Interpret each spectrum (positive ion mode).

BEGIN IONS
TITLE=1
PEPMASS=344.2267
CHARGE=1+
84.0491 2
89.0597 52 C4H9O2+ from *CCOCCO
103.0324 2
103.0565 1
125.9447 3
133.0859 39
134.0869 2
175.0951 2
177.1127 13
195.1190 2
221.1405 6
239.1530 8
283.1788 5
284.1775 3
304.8540 2
327.2007 100 C14H31O8+ (NH3 lost)
328.2065 22
329.2087 2
END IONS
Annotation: C14H30O8, seen as [M+NH4]+; assigned to heptaethylene glycol, OCCOCCOCCOCCOCCOCCOCCO. It comes off at 2.4 min.
Possible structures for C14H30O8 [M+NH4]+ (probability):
  0.97 heptaethylene glycol, OCCOCCOCCOCCOCCOCCOCCO
  0.03 none of these

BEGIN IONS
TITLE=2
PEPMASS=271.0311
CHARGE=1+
92.0496 13 C6H6N+ from *c1ccc(N)cc1
108.0441 17 C6H6NO+ (C3H5N3OS2 lost)
109.0463 1
116.0272 5 C3H6N3S+ (C6H5NO2S lost)
156.0108 100 C6H6NO2S+ from *S(=O)(=O)c1ccc(N)cc1
157.0138 7
158.0072 1
177.9739 1
271.0307 50 C9H11N4O2S2+ precursor
END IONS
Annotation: [M+H]+, C9H10N4O2S2, s1c(C)nnc1NS(=O)(=O)c1ccc(N)cc1, sulfamethizole [level 2]. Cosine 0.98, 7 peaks. It comes off at 2.5 min.

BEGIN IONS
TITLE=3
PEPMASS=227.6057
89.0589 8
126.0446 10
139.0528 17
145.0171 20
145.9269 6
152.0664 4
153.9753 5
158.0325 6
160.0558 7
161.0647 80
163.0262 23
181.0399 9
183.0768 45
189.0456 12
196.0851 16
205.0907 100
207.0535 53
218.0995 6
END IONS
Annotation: No annotation. It comes off at 2.6 min.

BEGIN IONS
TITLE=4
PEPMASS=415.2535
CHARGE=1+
87.0445 4 C4H7O2+
89.0600 85 C4H9O2+ from *CCOCCO
90.0624 4
107.0703 2 C4H11O3+ from *OCCOCCO
131.0707 4 C6H11O3+
133.0855 100
134.0903 6
177.1117 52
178.1146 3
195.1240 1
221.1373 15 C10H21O5+ from *CCOCCOCCOCCOCCO
239.1461 3
265.1650 3 C12H25O6+ from *CCOCCOCCOCCOCCOCCO
283.1762 5 C12H27O7+ from *OCCOCCOCCOCCOCCOCCO
309.1904 2 C14H29O7+ from *CCOCCOCCOCCOCCOCCOCCO
327.2007 7 C14H31O8+ from *OCCOCCOCCOCCOCCOCCOCCO
371.2281 9 C16H35O9+ (C2H4O lost)
415.2537 85 C18H39O10+ precursor
END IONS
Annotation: Neutral formula C18H38O10 ([M+H]+); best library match Nonaethylene glycol, SMILES OCCOCCOCCOCCOCCOCCOCCOCCOCCO. Class: Organooxygen compounds. It comes off at 2.6 min.

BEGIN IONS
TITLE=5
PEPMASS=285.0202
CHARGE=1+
92.0499 12 C6H6N+ from *c1ccc(N)cc1
108.0441 15 C6H6NO+ (C4H4ClN3OS lost)
109.0648 1
109.0994 1
120.0554 2
130.0145 5
132.0140 1
156.0112 100 C6H6NO2S+ from *S(=O)(=O)c1ccc(N)cc1
157.0143 8
158.0113 1
194.9172 1
216.0503 1
220.0327 1
285.0209 52 C10H10ClN4O2S+ precursor
END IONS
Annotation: C10H9ClN4O2S, seen as [M+H]+; assigned to Sulfachloropyridazine, Nc1ccc(S(=O)(=O)Nc2ccc(Cl)nn2)cc1. It comes off at 2.8 min.
Possible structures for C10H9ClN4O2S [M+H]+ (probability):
  0.91 Sulfachloropyridazine, Nc1ccc(S(=O)(=O)Nc2ccc(Cl)nn2)cc1
  0.04 Sulfaclozine, Nc1ccc(S(=O)(=O)Nc2cncc(Cl)n2)cc1
  0.05 none of these

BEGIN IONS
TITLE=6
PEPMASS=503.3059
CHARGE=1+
87.0443 7 C4H7O2+
89.0601 75 C4H9O2+ from *CCOCCO
131.0704 5 C6H11O3+
133.0856 100
134.0889 7
175.0950 4
177.1119 60
178.1154 5
221.1382 18 C10H21O5+ from *CCOCCOCCOCCOCCO
265.1645 8 C12H25O6+ from *CCOCCOCCOCCOCCOCCO
283.1747 4 C12H27O7+ from *OCCOCCOCCOCCOCCOCCO
309.1905 6
327.2003 4 C14H31O8+ from *OCCOCCOCCOCCOCCOCCOCCO
353.2135 4
371.2254 4
415.2543 5
459.2801 7
503.3063 99 C22H47O12+ precursor
END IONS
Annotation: [M+H]+, C22H46O12, OCCOCCOCCOCCOCCOCCOCCOCCOCCOCCOCCO, undecaethylene glycol [level 2]. Class: Organic oxygen compounds / Organooxygen compounds. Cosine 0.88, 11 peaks. It comes off at 2.8 min.

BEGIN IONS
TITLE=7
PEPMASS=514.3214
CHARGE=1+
80.0556 19
89.0596 98 C4H9O2+
102.0686 24
124.0801 25
133.0862 100
144.0774 20
146.0955 24
155.0994 24
166.0892 41
177.1115 97
188.1037 26
210.1163 23
215.1269 55 C11H19O4+
221.1382 36 C10H21O5+
243.1518 18
265.1665 18 C15H23NO3+•
479.2836 20 C23H43O10+ (H2O + NH3 lost)
497.3005 22
END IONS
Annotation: Composition C23H48NO11+; not identified further. It comes off at 3.8 min.

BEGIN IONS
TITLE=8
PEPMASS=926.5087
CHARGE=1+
145.1051 6
175.0799 7
209.1217 5
233.1203 6 C17H15N+•
261.1103 12 C15H17O4+
279.1232 8 C15H19O5+
287.1455 6
297.1335 17 C15H21O6+
655.3741 12
691.3850 7 C34H59O14+
709.3886 8 C33H59NO15+•
727.4093 10 C34H63O16+ (C13H13NO lost)
728.4197 6 C37H62NO13+ (C10H14O4 lost)
746.4331 5 C37H64NO14+ (C10H12O3 lost)
763.4232 8 C41H63O13+ (C6H13NO4 lost)
908.5147 5
924.5102 13
926.5106 100 C47H76NO17+ precursor
END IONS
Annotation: Nystatin, CC1C=CC=CCCC=CC=CC=CC=CC(OC2OC(C)C(O)C(N)C2O)CC2OC(O)(CC(O)C(O)CCC(O)CC(O)CC(O)CC(=O)OC(C)C(C)C1O)CC(O)C2C(=O)O or a close isomer (C47H75NO17, [M+H]+). It comes off at 4.0 min.
Possible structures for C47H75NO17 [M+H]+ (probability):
  0.34 Nystatin, CC1C=CC=CCCC=CC=CC=CC=CC(OC2OC(C)C(O)C(N)C2O)CC2OC(O)(CC(O)C(O)CCC(O)CC(O)CC(O)CC(=O)OC(C)C(C)C1O)CC(O)C2C(=O)O
  0.09 Amphotericin A, CC1C=CC=CCCC=CC=CC=CC=CC(OC2OC(C)C(O)C(N)C2O)CC2OC(O)(CC(O)CC(O)C(O)CCC(O)CC(O)CC(=O)OC(C)C(C)C1O)CC(O)C2C(=O)O
  0.06 CC1C=CC=CCCC=CC=CC=CC=CC(OC2OC(C)C(O)C(N)C2O)CC(O)C(C(=O)O)C(O)CC(=O)CC(O)C(O)CCC(O)CC(O)CC(O)CC(=O)OC(C)C(C)C1O
  0.06 CC1C=CC=CCC=CC=CC=CC=CCC(OC2OC(C)C(O)C(N)C2O)CC2OC(O)(CC(O)C(O)CCC(O)CC(O)CC(O)CC(=O)OC(C)C(C)C1O)CC(O)C2C(=O)O
  0.45 none of these

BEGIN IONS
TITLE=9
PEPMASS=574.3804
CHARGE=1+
89.0607 10
133.0844 25
143.1057 100 C8H15O2+
144.1111 19
146.0812 6 C6H12NO3+
164.0930 8
238.1188 5
276.1900 6
295.8298 5
346.1889 6
401.6961 5
455.2668 6
515.2666 5
557.3513 26 C26H53O12+ (NH3 lost)
558.3514 7
572.3195 7
572.8386 6
574.3788 65 C26H56NO12+ precursor
END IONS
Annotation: Composition C26H56NO12+; not identified further. It comes off at 4.4 min.

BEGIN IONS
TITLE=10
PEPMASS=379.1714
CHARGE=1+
79.0544 16 C6H7+
93.0695 5 C7H9+
105.0715 4
107.0869 4
108.9220 4
119.0831 5
121.1012 42 C9H13+
159.1184 7
177.1273 12 C12H17O+
181.1243 6
237.1495 18 C14H21O3+ (C4H7NaO4 lost)
241.0743 4
241.1415 11
301.1637 39 C15H25O6+ (C3H3NaO lost)
319.1514 25 C16H24NaO5+ (C2H4O2 lost)
320.1474 7
363.1969 4
379.1736 100 C18H28NaO7+ precursor
END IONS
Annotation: Ion C18H28NaO7+, likely [M+Na]+ of C18H28O7; structure open. Class: Carboxylic acids and derivatives. It comes off at 4.6 min.

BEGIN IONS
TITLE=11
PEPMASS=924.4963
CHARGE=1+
115.0399 8
133.1041 10
143.0860 10 C11H11+
169.1016 9 C13H13+
173.0772 9
191.1102 12
263.0860 12 C21H11+
267.1738 11 C19H23O+
334.2197 9 C16H32NO6+
587.2953 9
707.3915 11
708.3876 10
725.3878 25
743.4050 100 C34H63O17+ (C13H11N lost)
744.4067 35
745.4146 15 C41H61O12+ (C6H13NO5 lost)
906.4814 15 C47H72NO16+ (H2O lost)
922.0247 11
END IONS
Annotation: Amphotericin B, CC1C=CC=CC=CC=CC=CC=CC=CC(OC2OC(C)C(O)C(N)C2O)CC2OC(O)(CC(O)CC(O)C(O)CCC(O)CC(O)CC(=O)OC(C)C(C)C1O)CC(O)C2C(=O)O or a close isomer (C47H73NO17, [M+H]+). It comes off at 4.7 min.
Possible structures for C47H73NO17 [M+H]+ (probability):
  0.34 Amphotericin B, CC1C=CC=CC=CC=CC=CC=CC=CC(OC2OC(C)C(O)C(N)C2O)CC2OC(O)(CC(O)CC(O)C(O)CCC(O)CC(O)CC(=O)OC(C)C(C)C1O)CC(O)C2C(=O)O
  0.15 AmBiosone, CC1C=CC=CC=CC=CC=CC=CC=CC(OC2OC(C)C(O)C(N)C2O)CC2OC(O)(CC(O)CC(O)CCC(O)C(O)CC(O)CC(=O)OC(C)C(C)C1O)CC(O)C2C(=O)O
  0.12 CC1C=CC=CC=CC=CC=CC=CC=CC(OC2OC(C)C(O)C(N)C2O)CC2OC(O)(CC(O)C(O)CCC(O)CC(O)CC(O)CC(=O)OC(C)C(C)C1O)CC(O)C2C(=O)O
  0.04 CC1C=CC=CC=CC=CC=CC=CC=CC(OC2OC(C)C(O)C(N)C2O)CC(O)C(C(=O)O)C(O)CC(=O)CC(O)CC(O)C(O)CCC(O)CC(O)CC(=O)OC(C)C(C)C1O
  0.35 none of these

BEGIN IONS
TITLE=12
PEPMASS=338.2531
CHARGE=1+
89.0630 4
109.0987 1
127.1164 1
135.0034 1
151.0982 1
171.1381 100 C10H19O2+ (C6H17NO4 lost)
172.1401 11
177.1176 2
183.0628 1
195.1271 1
195.1724 1
241.1977 1
321.2239 11
END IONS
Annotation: Composition C16H36NO6+; not identified further. Another ion of the same compound would help confirm this. It comes off at 4.9 min.

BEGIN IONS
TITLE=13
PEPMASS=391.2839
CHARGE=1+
121.0991 9
133.0997 13
141.0888 8
159.1170 13 C12H15+
161.1302 8
185.1262 12
215.1793 17 C16H23+ (C8H16O4 lost)
227.1456 8
229.1639 9
241.1948 9 C18H25+ (C6H14O4 lost)
245.1521 8 C16H21O2+ (C8H18O2 lost)
259.1667 11
309.2573 25 C23H33+ (CH6O4 lost)
327.2705 50
337.2496 43
355.2619 82 C24H35O2+ (2 H2O lost)
373.2747 100 C24H37O3+ (H2O lost)
391.2872 44 C24H39O4+ precursor
END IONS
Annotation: Composition C24H39O4+; not identified further. Class: Steroids and steroid derivatives. It comes off at 4.9 min.

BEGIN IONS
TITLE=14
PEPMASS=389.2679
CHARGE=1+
133.1014 4
145.1011 9 C11H13+
147.1161 17 C11H15+
159.1169 4 C12H15+
161.1327 3
199.1492 7
211.1496 4
213.1632 6 C16H21+ (C8H16O4 lost)
307.2407 5 C23H31+ (CH6O4 lost)
325.2518 50 C23H33O+ (CH2O2 + H2O lost)
326.2550 10
335.2367 7 C24H31O+ (3 H2O lost)
353.2473 23 C24H33O2+ (2 H2O lost)
354.2513 6
371.2571 100 C24H35O3+ (H2O lost)
372.2613 27
373.2685 4
389.2654 8 C24H37O4+ precursor
END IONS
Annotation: Composition C24H37O4+; not identified further. Class: Steroids and steroid derivatives. It comes off at 5.1 min.

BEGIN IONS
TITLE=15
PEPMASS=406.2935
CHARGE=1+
81.0704 17 C6H9+
107.0860 26 C8H11+
149.1311 29
199.1477 22 C15H19+
213.1599 13
269.1775 17
307.2323 12
325.2514 60 C23H33O+ (CH7NO3 lost)
329.1638 13
329.1939 78
335.2359 15 C24H31O+ (H9NO3 lost)
343.2648 13
349.1987 12
353.2446 25
371.2553 95 C24H35O3+ (H2O + NH3 lost)
372.2549 33 C23H34NO3+ (CH6O lost)
389.2685 100 C24H37O4+ (NH3 lost)
390.2742 22
END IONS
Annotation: Composition C24H40NO4+; not identified further. Class: Steroids and steroid derivatives. It comes off at 5.1 min.

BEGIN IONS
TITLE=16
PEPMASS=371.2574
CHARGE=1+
109.1006 9 C8H13+
131.0879 11
133.1028 16
145.1012 22 C11H13+
147.1165 55 C11H15+
148.1196 13
149.1315 7 C11H17+
161.1313 10 C12H17+
173.1348 9
199.1467 12 C15H19+ (C9H16O3 lost)
243.1441 7
307.2404 17 C23H31+ (CH2O2 + H2O lost)
317.2062 7
325.2500 100 C23H33O+ (CH2O2 lost)
326.2546 14
353.2434 24
354.2510 7
371.2550 94 C24H35O3+ precursor
END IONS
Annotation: Composition C24H35O3+; not identified further. Class: Steroids and steroid derivatives. Possibly formed in the source. It comes off at 5.1 min.

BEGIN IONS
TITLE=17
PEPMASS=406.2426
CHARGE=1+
79.0536 5 C6H7+
93.0717 10
107.0852 13 C8H11+
109.1004 4 C8H13+
121.1015 9 C9H13+
135.0593 3
148.1155 3
149.1021 3
149.1323 100 C11H17+
150.1348 6
152.0690 3
163.1431 3
269.1710 7
327.2164 5 C18H31O5+ (CH5NO3 lost)
329.1970 67 C17H29O6+ (C2H7NO2 lost)
330.1923 5 C16H28NO6+ (C3H8O2 lost)
347.1796 3
377.1308 3
END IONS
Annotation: Ion C19H36NO8+, likely [M+NH4]+ of C19H32O8; structure open. Class: Carboxylic acids and derivatives. It comes off at 5.3 min.

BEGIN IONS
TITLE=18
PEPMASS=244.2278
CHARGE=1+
120.0898 5
150.9660 6
180.1831 8
184.1753 7
184.1959 8
202.2165 100 C12H28NO+ (C2H2O lost)
203.2220 13
226.2144 6
244.2260 56 C14H30NO2+ precursor
END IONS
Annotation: Ion C14H30NO2+, likely [M+H]+ of C14H29NO2; structure open. It comes off at 5.3 min.
Possible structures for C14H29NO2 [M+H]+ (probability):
  0.07 N-(12-hydroxydodecyl)acetamide, CC(=O)NCCCCCCCCCCCCO
  0.04 N-dodecyl-N-hydroxyacetamide, CCCCCCCCCCCCN(O)C(C)=O
  0.89 none of these

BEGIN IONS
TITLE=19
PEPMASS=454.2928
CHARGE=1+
109.1020 6
145.0966 7
155.0134 8
175.1423 5
188.0673 7 C4H15NO5P+
216.0639 6
269.0137 6
282.2766 9
293.2144 6
313.2728 100 C19H37O3+ (C2H8NO4P lost)
339.1394 17
393.2351 6
419.3268 6
435.2966 7
436.2175 6
436.2912 21
451.2298 11
454.2986 45
END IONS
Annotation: lysophosphatidylethanolamine; LPE 16:0; C21H44NO7P; [M+H]+. It comes off at 5.8 min.

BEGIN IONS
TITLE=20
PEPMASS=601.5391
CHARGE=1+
85.0996 8
87.0446 13 C4H7O2+
89.0613 12
133.0862 16
135.1174 12 C10H15+
139.1155 9
144.0750 7
157.1215 8 C9H17O2+
163.1514 8
209.1910 7
221.1364 8
247.2377 13
265.2541 27
266.2542 9
283.2623 100 C18H35O2+
284.2660 38
598.3525 8
599.8749 8
END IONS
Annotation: Composition C36H73O6+; not identified further. It comes off at 6.5 min.

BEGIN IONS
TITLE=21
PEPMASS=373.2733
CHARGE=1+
105.0692 16 C8H9+
119.0855 14 C9H11+
121.1025 24
123.1168 11 C9H15+
145.1031 14
149.1337 20
159.1183 15
199.1551 16
201.1608 25
215.1808 26
259.1663 10
283.1974 10
309.2572 51 C23H33+ (CH2O2 + H2O lost)
310.2633 12
319.2445 14
337.2503 25 C24H33O+ (2 H2O lost)
355.2637 100 C24H35O2+ (H2O lost)
356.2632 9
END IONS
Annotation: Composition C24H37O3+; not identified further. Class: Steroids and steroid derivatives. It comes off at 6.6 min.

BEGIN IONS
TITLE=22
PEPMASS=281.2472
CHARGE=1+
79.0550 19 C6H7+
81.0702 38 C6H9+
83.0858 24 C6H11+ (C12H22O2 lost)
95.0854 15 C7H11+ (C11H22O2 lost)
97.1017 35 C7H13+ (C11H20O2 lost)
109.1012 40 C8H13+ (C10H20O2 lost)
111.1167 12 C8H15+ (C10H18O2 lost)
119.0837 11
121.1011 11 C9H13+ (C9H20O2 lost)
123.1151 38
141.1273 100 C9H17O+ (C9H16O lost)
142.1328 21
165.1290 14
165.1632 13 C12H21+ (C6H12O2 lost)
235.2435 16
245.2260 12 C18H29+ (2 H2O lost)
253.2497 19
281.2461 33 C18H33O2+ precursor
END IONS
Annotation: Composition C18H33O2+; not identified further. It comes off at 6.6 min.

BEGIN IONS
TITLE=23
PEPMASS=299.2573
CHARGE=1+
81.0707 12
83.0864 12
95.0846 9 C7H11+
97.1012 13 C7H13+
107.0866 19
121.1006 6 C9H13+ (C9H22O3 lost)
123.1179 11
137.0929 11
141.1255 24
163.1462 9
245.2261 17 C18H29+ (3 H2O lost)
253.2510 29 C17H33O+ (CH2O2 lost)
254.2519 7
263.2376 18 C18H31O+ (2 H2O lost)
281.2484 41 C18H33O2+ (H2O lost)
282.2561 7
297.2365 8
299.2572 100 C18H35O3+ precursor
END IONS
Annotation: Composition C18H35O3+; not identified further. It comes off at 6.7 min.

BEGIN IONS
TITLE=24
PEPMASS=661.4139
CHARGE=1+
133.0854 2
143.0831 1
255.2327 4 C16H31O2+
256.2332 3
257.2281 1
363.1635 1
407.1895 3
418.2893 1
451.2206 1
529.3318 1 C26H50NaO9+ (C6H12O3 lost)
603.3617 1
603.4080 7
604.4061 1
605.4052 1
617.3906 1
618.3748 1
658.4633 1
661.4137 100 C32H62NaO12+ precursor
END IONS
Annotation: Ion C32H62NaO12+, likely [M+Na]+ of C32H62O12; structure open. It comes off at 6.9 min.
Possible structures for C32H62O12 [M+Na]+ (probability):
  0.21 CCCCCCCCCCCCCC(=O)OCCOCCOCCOCCOCCOCCOCCOCCOCC(=O)O (in silico)
  0.79 none of these

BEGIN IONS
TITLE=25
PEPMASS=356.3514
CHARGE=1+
95.0842 9
97.1015 18 C7H13+
103.0736 9
107.0843 9
109.1009 13 C8H13+
113.0810 9
114.0859 12
129.0753 9
131.0905 9
139.1115 14 C9H15O+
223.2032 12
285.2599 12
321.3117 13
321.9399 10
331.3028 16
338.3431 100 C22H44NO+ (H2O lost)
339.3529 17
340.3534 15
END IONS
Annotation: Composition C22H46NO2+; not identified further. It comes off at 7.1 min.

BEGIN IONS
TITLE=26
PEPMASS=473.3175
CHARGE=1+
95.0819 4
98.9849 9
119.9783 2
132.0954 3
181.2031 2
249.0662 45 C13H14O3P+
250.0715 13
305.1288 53 C17H22O3P+ (C12H24 lost)
306.1313 16
351.3216 3
361.1930 100 C21H30O3P+ (C8H16 lost)
362.1963 20
411.3373 2
417.2546 62 C25H38O3P+ (C4H8 lost)
418.2568 18
419.2648 4
471.3307 14
473.3173 72 C29H46O3P+ precursor
END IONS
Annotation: Ion C29H46O3P+, likely [M+H]+ of C29H45O3P; structure open. It comes off at 8.4 min.
Possible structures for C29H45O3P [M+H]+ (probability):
  0.25 CC(C)(C)c1ccc(OP(C)(=O)Oc2ccc(C(C)(C)C)cc2C(C)(C)C)c(C(C)(C)C)c1
  0.14 bis(2,4-ditert-butylphenyl) methyl phosphite, COP(Oc1ccc(C(C)(C)C)cc1C(C)(C)C)Oc1ccc(C(C)(C)C)cc1C(C)(C)C
  0.11 Cc1cc(C(C)(C)C)c(OP(O)Oc2ccc(C(C)(C)C)cc2C(C)(C)C)c(C(C)(C)C)c1
  0.50 none of these

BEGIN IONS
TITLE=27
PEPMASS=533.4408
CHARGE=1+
87.0447 9 C4H7O2+
117.0910 25 C6H13O2+
133.0874 11
139.1143 6
157.1015 6 C12H13+
157.1224 8 C9H17O2+
175.1317 15 C9H19O3+
227.1981 26
228.2009 8
233.1748 20 C12H25O4+
282.2791 11
307.0196 6
339.3269 100 C22H43O2+ (C8H18O5 lost)
340.3284 15
341.3259 6
530.3541 6
531.3139 10
531.3565 14
END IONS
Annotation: Ion C30H61O7+, likely [M+H]+ of C30H60O7; structure open. It comes off at 8.7 min.
Possible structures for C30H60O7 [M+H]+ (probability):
  0.15 CCCCCCCCCCCCCCCCCCCC(=O)OCCOCCOCCOCCOCCO (in silico)
  0.85 none of these

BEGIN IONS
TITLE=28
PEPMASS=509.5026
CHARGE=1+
133.0867 5
225.2299 8
226.2180 8
227.1999 5 C14H27O2+
253.2637 27 C16H33N2+
254.1998 4
254.2470 77 C16H32NO+
255.2493 12
271.2692 17
272.2798 8
281.2929 25 C18H37N2+
282.2794 98 C18H36NO+
283.2827 23
299.3059 39 C18H39N2O+
300.3085 5
301.3150 4
311.3105 5
509.5041 100 C32H65N2O2+ precursor
END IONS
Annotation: Ion C32H65N2O2+, likely [M+H]+ of C32H64N2O2; structure open. Class: Fatty Acyls. It comes off at 9.7 min.
Possible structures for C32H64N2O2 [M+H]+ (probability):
  0.50 N-[2-(tetradecanoylamino)ethyl]hexadecanamide, CCCCCCCCCCCCCCCC(=O)NCCNC(=O)CCCCCCCCCCCCC
  0.50 none of these

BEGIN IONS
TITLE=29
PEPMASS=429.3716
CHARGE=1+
81.0701 4 C6H9+
119.0835 4
130.0513 5
133.0883 7
135.1170 4 C10H15+
136.0892 8
149.0980 6
151.1590 4
163.1121 7 C11H15O+
165.0912 70 C10H13O2+
166.0902 9
191.1075 8
201.1272 5 C14H17O+
205.1281 6
219.1402 18
373.3168 4
427.3044 15
429.3726 100 C29H49O2+ precursor
END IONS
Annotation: Composition C29H49O2+; not identified further. It comes off at 9.7 min.

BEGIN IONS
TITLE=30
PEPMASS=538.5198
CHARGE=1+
87.0441 9 C4H7O2+
123.1211 10
223.0618 13
252.2698 17
264.2679 100 C18H34N+
265.2678 35
281.2846 13 C19H37O+
282.2791 79 C18H36NO+
283.2806 9
286.3052 9
299.3027 22
326.8194 9
370.2356 10
385.8189 9
479.3192 9
502.4976 12 C34H64NO+ (2 H2O lost)
520.5137 78
536.5075 13
END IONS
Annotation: Head-group and chain ions give ceramide: Cer 18:1;O2/16:0, C34H67NO3, [M+H]+. It comes off at 9.9 min.

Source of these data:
Organism or sample type: Homo sapiens
Instrument: maXis impact HD
Study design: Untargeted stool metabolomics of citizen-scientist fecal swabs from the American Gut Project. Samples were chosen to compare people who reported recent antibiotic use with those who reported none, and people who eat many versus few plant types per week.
Material: stool (fecal swab)
Extract: 90% ethanol-water
Method: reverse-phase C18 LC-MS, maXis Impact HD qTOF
Dataset: American Gut Phase 1 - Metabolomics
